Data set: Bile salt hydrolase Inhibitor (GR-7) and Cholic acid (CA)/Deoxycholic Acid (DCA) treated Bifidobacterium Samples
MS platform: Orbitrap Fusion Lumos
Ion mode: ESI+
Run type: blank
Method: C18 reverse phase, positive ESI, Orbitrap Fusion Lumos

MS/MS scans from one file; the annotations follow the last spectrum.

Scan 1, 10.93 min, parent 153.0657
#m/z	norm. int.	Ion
53.0386	9	C4H5+ loss of C3H4N2O2
67.0178	2	C4H3O+ loss of C3H6N2O
67.0416	3
76.9186	2
78.0338	2	C5H4N+ loss of C2H5NO2
80.0494	13	C5H6N+ loss of C2H3NO2
84.0443	3	C4H6NO+ loss of C3H3NO
92.0494	41	C6H6N+ loss of CH3NO2
95.0128	4	C5H3O2+ loss of C2H6N2
96.0444	5
103.0630	2
108.0444	14	C6H6NO+ loss of CH3NO
109.0407	2
110.0601	14
122.0235	3
126.0550	16
136.0395	3	C7H6NO2+ loss of NH3
145.0244	2
153.0660	100	C7H9N2O2+ (precursor)
Scan 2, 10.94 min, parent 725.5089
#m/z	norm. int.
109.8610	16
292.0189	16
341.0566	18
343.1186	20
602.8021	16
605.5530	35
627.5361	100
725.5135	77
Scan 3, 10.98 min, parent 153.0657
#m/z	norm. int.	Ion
53.0385	12	C4H5+ loss of C3H4N2O2
67.0178	2	C4H3O+ loss of C3H6N2O
67.0417	4
70.0287	2
71.1056	2
75.0039	2
80.0494	12	C5H6N+ loss of C2H3NO2
84.0443	4	C4H6NO+ loss of C3H3NO
92.0494	41	C6H6N+ loss of CH3NO2
95.0128	2	C5H3O2+ loss of C2H6N2
96.0443	6
108.0443	13	C6H6NO+ loss of CH3NO
110.0600	12
122.0236	3
126.0550	16
135.0554	2
135.0912	2
136.0391	3	C7H6NO2+ loss of NH3
153.0660	100	C7H9N2O2+ (precursor)
Scan 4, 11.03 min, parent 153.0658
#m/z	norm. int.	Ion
51.0466	2
53.0386	13	C4H5+ loss of C3H4N2O2
65.0385	2	C5H5+ loss of C2H4N2O2
67.0417	3
70.0658	2	C4H8N+ loss of C3HNO2
72.9124	2
74.9947	2
74.9974	2
80.0494	11	C5H6N+ loss of C2H3NO2
82.0650	2	C5H8N+ loss of C2HNO2
84.0442	4	C4H6NO+ loss of C3H3NO
89.0469	2
92.0494	46	C6H6N+ loss of CH3NO2
95.0127	3	C5H3O2+ loss of C2H6N2
96.0443	6	C5H6NO+ loss of C2H3NO
107.0604	2
108.0443	15	C6H6NO+ loss of CH3NO
108.9612	2
110.0599	13	C6H8NO+ loss of HNCO
122.0236	4	C6H4NO2+ loss of CH5N
126.0550	17	C6H8NO2+ loss of HCN
135.0550	2	C7H7N2O+ loss of H2O
136.0395	4	C7H6NO2+ loss of NH3
153.0659	100	C7H9N2O2+ (precursor)
Scan 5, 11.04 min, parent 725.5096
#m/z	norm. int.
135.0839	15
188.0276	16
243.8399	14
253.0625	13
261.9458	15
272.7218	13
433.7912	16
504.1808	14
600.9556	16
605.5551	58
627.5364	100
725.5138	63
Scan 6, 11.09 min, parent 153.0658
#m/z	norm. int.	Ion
53.0386	9	C4H5+ loss of C3H4N2O2
55.0543	2	C4H7+ loss of C3H2N2O2
65.0387	2	C5H5+ loss of C2H4N2O2
67.0417	2
80.0494	7	C5H6N+ loss of C2H3NO2
82.0652	3	C5H8N+ loss of C2HNO2
84.0443	3	C4H6NO+ loss of C3H3NO
92.0494	38	C6H6N+ loss of CH3NO2
95.0126	4	C5H3O2+ loss of C2H6N2
96.0442	5	C5H6NO+ loss of C2H3NO
108.0444	11	C6H6NO+ loss of CH3NO
110.0600	14	C6H8NO+ loss of HNCO
122.0236	2	C6H4NO2+ loss of CH5N
125.1077	2
126.0550	17	C6H8NO2+ loss of HCN
135.0558	2	C7H7N2O+ loss of H2O
136.0395	2	C7H6NO2+ loss of NH3
147.8158	2
153.0660	100	C7H9N2O2+ (precursor)
Scan 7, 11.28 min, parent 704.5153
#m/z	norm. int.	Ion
85.1014	18	C6H13+
86.1047	4
87.0443	14	C4H7O2+
89.0599	100	C4H9O2+
90.0633	17
117.0913	7	C6H13O2+
131.0704	5	C6H11O3+
133.0863	76	C6H13O3+
134.0897	18
137.8840	2
141.1642	7	C10H21+
143.9199	2
161.1178	3
175.0971	6	C8H15O4+
177.1127	33	C8H17O4+
178.1160	10
221.1391	10
222.1423	7
229.1989	2
265.1654	3
266.1685	3
267.1826	3
273.2430	6	C16H33O3+
274.2468	6
283.1759	5
284.1784	3
309.1914	5
397.8414	3
408.6909	3
460.2851	4
547.3339	8
548.3378	27
600.4390	3
620.5510	3
688.4930	60
Scan 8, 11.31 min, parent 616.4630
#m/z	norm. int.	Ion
85.1011	18	C6H13+
86.1044	5
87.0440	9	C4H7O2+
89.0596	100	C4H9O2+
90.0629	19
117.0909	6	C6H13O2+
127.0383	2
131.0703	3
133.0859	82	C6H13O3+
134.0892	19
141.1638	5	C10H21+
142.1672	3
175.0954	2
177.1121	38	C8H17O4+
178.1156	13
221.1385	10	C10H21O5+
226.8810	2
229.2164	3
265.1659	2
266.1682	3
273.2428	7	C16H33O3+
274.2456	6
283.1748	4
284.1783	3
309.1917	3
353.2173	2
371.2273	3
372.2308	3
378.8847	2
416.2591	4
459.2811	19
460.2841	34
556.4196	3
600.4411	70
600.4957	4
613.6646	2
Scan 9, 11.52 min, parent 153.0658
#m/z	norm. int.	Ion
53.0385	10	C4H5+ loss of C3H4N2O2
59.9067	2
78.0338	3	C5H4N+ loss of C2H5NO2
79.0716	2
80.0494	9	C5H6N+ loss of C2H3NO2
82.0651	2	C5H8N+ loss of C2HNO2
84.0444	3	C4H6NO+ loss of C3H3NO
90.0875	2
92.0494	29	C6H6N+ loss of CH3NO2
95.0126	4	C5H3O2+ loss of C2H6N2
96.0443	5	C5H6NO+ loss of C2H3NO
108.0444	15	C6H6NO+ loss of CH3NO
110.0082	2
110.0600	13	C6H8NO+ loss of HNCO
122.0237	3	C6H4NO2+ loss of CH5N
125.0713	3	C6H9N2O+ loss of CO
126.0550	16	C6H8NO2+ loss of HCN
135.0553	2	C7H7N2O+ loss of H2O
135.1430	2
136.0394	4	C7H6NO2+ loss of NH3
153.0660	100	C7H9N2O2+ (precursor)
Scan 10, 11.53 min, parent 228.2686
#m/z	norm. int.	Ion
57.0698	14	C4H9+ loss of C11H25N
71.0854	7	C5H11+ loss of C10H23N
85.1010	3	C6H13+ loss of C9H21N
105.9026	1
112.8398	1
228.2687	100	C15H34N+ (precursor)
Scan 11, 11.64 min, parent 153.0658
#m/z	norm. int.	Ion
53.0385	7	C4H5+ loss of C3H4N2O2
65.0385	2
67.0178	2	C4H3O+ loss of C3H6N2O
67.0416	2
70.0088	2
80.0494	10	C5H6N+ loss of C2H3NO2
84.0443	3	C4H6NO+ loss of C3H3NO
92.0494	32	C6H6N+ loss of CH3NO2
95.0126	2	C5H3O2+ loss of C2H6N2
96.0445	2
108.0443	13	C6H6NO+ loss of CH3NO
110.0600	11
122.0237	3
126.0550	12
136.0395	6	C7H6NO2+ loss of NH3
153.0659	100	C7H9N2O2+ (precursor)
Scan 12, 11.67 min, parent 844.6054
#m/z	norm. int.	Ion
97.0962	4
100.0732	4
103.9452	4
121.9648	4
126.9841	4
138.8416	5
192.1143	6
207.2570	5
246.0622	6
477.5489	7
659.5964	100	C43H79O4+ loss of C3H8NO6P
Scan 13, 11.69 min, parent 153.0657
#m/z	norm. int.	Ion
53.0385	7	C4H5+ loss of C3H4N2O2
60.9965	1
65.0692	2
67.0179	2	C4H3O+ loss of C3H6N2O
67.0416	3
78.0337	3	C5H4N+ loss of C2H5NO2
80.0494	9	C5H6N+ loss of C2H3NO2
92.0494	34	C6H6N+ loss of CH3NO2
93.0700	2
95.0128	3	C5H3O2+ loss of C2H6N2
96.0444	4
108.0444	14	C6H6NO+ loss of CH3NO
110.0601	13
122.0231	2
126.0550	17
136.0393	5	C7H6NO2+ loss of NH3
153.0660	100	C7H9N2O2+ (precursor)
Scan 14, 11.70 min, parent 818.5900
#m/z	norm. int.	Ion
88.0334	2
95.0852	3
156.0560	4
184.0730	6
264.3330	6
593.0411	5
633.5813	100	C41H77O4+ loss of C3H8NO6P
Scan 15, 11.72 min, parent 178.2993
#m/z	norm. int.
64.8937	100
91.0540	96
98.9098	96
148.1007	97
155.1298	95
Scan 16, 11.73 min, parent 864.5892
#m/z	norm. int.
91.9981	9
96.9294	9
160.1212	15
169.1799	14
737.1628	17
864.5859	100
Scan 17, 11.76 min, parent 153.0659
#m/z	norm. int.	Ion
53.0386	10	C4H5+ loss of C3H4N2O2
67.0418	2
80.0494	11	C5H6N+ loss of C2H3NO2
92.0494	35	C6H6N+ loss of CH3NO2
95.0125	4	C5H3O2+ loss of C2H6N2
96.0443	4
108.0444	11	C6H6NO+ loss of CH3NO
110.0600	13
122.0236	2
126.0549	16
136.0393	3	C7H6NO2+ loss of NH3
153.0659	100	C7H9N2O2+ (precursor)
Scan 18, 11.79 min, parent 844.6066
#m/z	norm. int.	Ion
94.1076	3
95.0852	4
111.9929	4
114.1165	4
175.8803	5
248.7870	6
312.7961	6
458.4170	6
599.8264	5
659.5966	100	C43H79O4+ loss of C3H8NO6P
685.4365	7
798.8794	6

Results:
1 (153.0657): [M+H]+ of C7H8N2O2; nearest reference Cn1ccc(=O)c(C(=N)O)c1, or a close isomer. Class: Organoheterocyclic compounds / Pyridines and derivatives.
2 (725.5089): Unknown.
3 (153.0657): [M+H]+ of C7H8N2O2; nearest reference Cn1ccc(=O)c(C(=N)O)c1, or a close isomer. Belongs to Organoheterocyclic compounds / Pyridines and derivatives.
4 (153.0658): N1-Methyl-2-pyridone-5-carboxamide, Cn1cc(C(N)=O)ccc1=O or a close isomer (C7H8N2O2, [M+H]+). Class: Pyridines and derivatives.
Candidates for C7H8N2O2 [M+H]+, with the chance of each: N1-Methyl-2-pyridone-5-carboxamide, Cn1cc(C(N)=O)ccc1=O, p=47% | none of these, p=53%
5 (725.5096): Not annotated.
6 (153.0658): N1-Methyl-2-pyridone-5-carboxamide, Cn1cc(C(N)=O)ccc1=O or a close isomer (C7H8N2O2, [M+H]+). Class: Pyridines and derivatives.
Candidates for C7H8N2O2 [M+H]+, with the chance of each: N1-Methyl-2-pyridone-5-carboxamide, Cn1cc(C(N)=O)ccc1=O, p=48% | none of these, p=52%
7 (704.5153): C34H74NO13+; most likely C34H70O13 as [M+NH4]+. No structure assigned. Class: Organooxygen compounds.
Candidates for C34H70O13 [M+NH4]+, with the chance of each: CCCCCCCCCCOCCOCCOCCOCCOCCOCCOCCOCCOCCOCCOCCOCCO, p=53% | none of these, p=47%
8 (616.4630): C30H66NO11+; most likely C30H62O11 as [M+NH4]+. No structure assigned. Class: Organooxygen compounds.
Candidates for C30H62O11 [M+NH4]+, with the chance of each: CCCCCCCCCCOCCOCCOCCOCCOCCOCCOCCOCCOCCOCCO, p=46% | none of these, p=54%
9 (153.0658): N1-Methyl-2-pyridone-5-carboxamide, Cn1cc(C(N)=O)ccc1=O or a close isomer (C7H8N2O2, [M+H]+). Class: Pyridines and derivatives.
Candidates for C7H8N2O2 [M+H]+, with the chance of each: N1-Methyl-2-pyridone-5-carboxamide, Cn1cc(C(N)=O)ccc1=O, p=47% | none of these, p=53%
10 (228.2686): Composition C15H34N+; not identified further. Class: Organonitrogen compounds.
11 (153.0658): C7H8N2O2, [M+H]+: Cn1ccc(=O)c(C(=N)O)c1 or an isomer (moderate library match). (Organoheterocyclic compounds / Pyridines and derivatives)
12 (844.6054): PS 40:2, C46H86NO10P, [M+H]+; phosphatidylserine by its class-specific fragments. Only the total of carbons and double bonds is known.
13 (153.0657): [M+H]+ of C7H8N2O2; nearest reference Cn1ccc(=O)c(C(=N)O)c1, or a close isomer. Alternative with the same formula: N1-Methyl-2-pyridone-5-carboxamide (Cn1cc(C(=N)O)ccc1=O). Class: Organoheterocyclic compounds / Pyridines and derivatives.
14 (818.5900): PS 38:1, C44H84NO10P, [M+H]+; phosphatidylserine by its class-specific fragments. Only the total of carbons and double bonds is known.
15 (178.2993): Not annotated.
16 (864.5892): No annotation.
17 (153.0659): [M+H]+ of C7H8N2O2; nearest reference Cn1ccc(=O)c(C(=N)O)c1, or a close isomer. Class: Organoheterocyclic compounds / Pyridines and derivatives.
18 (844.6066): phosphatidylserine; PS 40:2; C46H86NO10P; [M+H]+.
